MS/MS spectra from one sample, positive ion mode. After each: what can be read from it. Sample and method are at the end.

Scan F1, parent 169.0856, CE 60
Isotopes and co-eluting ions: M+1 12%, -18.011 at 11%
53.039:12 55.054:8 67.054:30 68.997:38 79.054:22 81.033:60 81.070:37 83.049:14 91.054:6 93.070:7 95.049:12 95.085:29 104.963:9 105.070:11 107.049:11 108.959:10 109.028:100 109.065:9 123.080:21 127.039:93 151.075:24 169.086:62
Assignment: Composition C9H13O3+; not identified further. Retention 4.5 min.
Peak assignments: 53.039 C4H5+ | 55.054 C4H7+ | 67.054 C5H7+ | 68.997 C3HO2+ | 79.054 C6H7+ loss of C3H6O3 | 81.033 C5H5O+ loss of C4H8O2 | 81.070 C6H9+ loss of C3H4O3 | 83.049 C5H7O+ loss of C4H6O2 | 91.054 C7H7+ loss of C2H6O3 | 93.070 C7H9+ loss of C2H4O3 | 95.049 C6H7O+ loss of C3H6O2 | 95.085 C7H11+ loss of C2H2O3 | 105.070 C8H9+ loss of CH2O2 + H2O | 107.049 C7H7O+ loss of C2H6O2 | 109.028 C6H5O2+ loss of C3H8O | 109.065 C7H9O+ loss of C2H4O2 | 123.080 C8H11O+ loss of CH2O2 | 127.039 C6H7O3+ loss of C3H6 | 151.075 C9H11O2+ loss of H2O | 169.086 C9H13O3+ precursor

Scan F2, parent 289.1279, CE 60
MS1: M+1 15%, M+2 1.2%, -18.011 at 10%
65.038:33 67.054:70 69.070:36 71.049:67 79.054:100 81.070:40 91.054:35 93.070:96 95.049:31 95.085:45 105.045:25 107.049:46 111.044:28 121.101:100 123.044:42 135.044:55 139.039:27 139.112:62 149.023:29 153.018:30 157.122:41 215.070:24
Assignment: Likely formula C13H20O7 ([M+H]+, ion C13H21O7+). Retention 4.5 min.
Peak assignments: 65.038 C5H5+ | 67.054 C5H7+ | 69.070 C5H9+ | 71.049 C4H7O+ | 79.054 C6H7+ | 81.070 C6H9+ | 91.054 C7H7+ | 93.070 C7H9+ | 95.049 C6H7O+ | 95.085 C7H11+ | 107.049 C7H7O+ | 111.044 C6H7O2+ | 121.101 C9H13+ | 123.044 C7H7O2+ | 135.044 C8H7O2+ | 139.039 C7H7O3+ | 139.112 C9H15O+ | 149.023 C8H5O3+ | 153.018 C7H5O4+ | 157.122 C9H17O2+

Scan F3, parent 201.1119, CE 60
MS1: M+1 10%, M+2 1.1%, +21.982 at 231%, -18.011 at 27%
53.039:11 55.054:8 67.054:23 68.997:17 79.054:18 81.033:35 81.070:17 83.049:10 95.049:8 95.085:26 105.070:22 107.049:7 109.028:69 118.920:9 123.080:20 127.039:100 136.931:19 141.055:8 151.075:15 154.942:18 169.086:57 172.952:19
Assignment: Likely formula C10H16O4 ([M+H]+, ion C10H17O4+). Retention 4.5 min.
Peak assignments: 53.039 C4H5+ | 55.054 C4H7+ | 67.054 C5H7+ | 68.997 C3HO2+ | 79.054 C6H7+ | 81.033 C5H5O+ | 81.070 C6H9+ | 83.049 C5H7O+ | 95.049 C6H7O+ | 95.085 C7H11+ | 105.070 C8H9+ loss of C2H8O4 | 107.049 C7H7O+ loss of C3H10O3 | 109.028 C6H5O2+ loss of C4H12O2 | 123.080 C8H11O+ loss of C2H6O3 | 127.039 C6H7O3+ loss of C4H10O | 141.055 C7H9O3+ loss of C3H8O | 151.075 C9H11O2+ loss of CH6O2 | 169.086 C9H13O3+ loss of CH4O

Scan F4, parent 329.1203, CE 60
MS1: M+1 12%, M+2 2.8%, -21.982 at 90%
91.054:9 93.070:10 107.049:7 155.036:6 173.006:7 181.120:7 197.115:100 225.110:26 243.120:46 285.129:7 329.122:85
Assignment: Likely formula C13H22O8 ([M+Na]+, ion C13H22NaO8+). Retention 4.5 min.
Peak assignments: 91.054 C7H7+ | 93.070 C7H9+ | 107.049 C7H7O+ | 173.006 C4H6NaO6+ | 181.120 C9H18NaO2+ | 197.115 C9H18NaO3+ | 225.110 C10H18NaO4+ | 243.120 C10H20NaO5+ loss of C3H2O3 | 329.122 C13H22NaO8+ precursor

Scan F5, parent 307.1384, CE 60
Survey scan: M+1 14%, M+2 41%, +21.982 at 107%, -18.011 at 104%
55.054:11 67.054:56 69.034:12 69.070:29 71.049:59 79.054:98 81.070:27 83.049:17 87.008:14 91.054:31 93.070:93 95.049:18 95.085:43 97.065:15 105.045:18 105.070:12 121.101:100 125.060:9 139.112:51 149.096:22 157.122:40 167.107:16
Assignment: Likely formula C13H22O8 ([M+H]+, ion C13H23O8+). Retention 4.5 min.
Peak assignments: 55.054 C4H7+ | 67.054 C5H7+ | 69.034 C4H5O+ | 69.070 C5H9+ | 71.049 C4H7O+ | 79.054 C6H7+ | 81.070 C6H9+ | 83.049 C5H7O+ | 87.008 C3H3O3+ | 91.054 C7H7+ | 93.070 C7H9+ | 95.049 C6H7O+ | 95.085 C7H11+ | 97.065 C6H9O+ | 105.070 C8H9+ | 121.101 C9H13+ | 125.060 C7H9O2+ | 139.112 C9H15O+ | 149.096 C10H13O+ | 157.122 C9H17O2+ | 167.107 C10H15O2+

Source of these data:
Organism: Quercus ilex
Mass spectrometer: Thermo Q Exactive Orbitrap
Method: positive mode
Material: leaf
Treatment: control (watered, not inoculated)
Time: day 12
Sample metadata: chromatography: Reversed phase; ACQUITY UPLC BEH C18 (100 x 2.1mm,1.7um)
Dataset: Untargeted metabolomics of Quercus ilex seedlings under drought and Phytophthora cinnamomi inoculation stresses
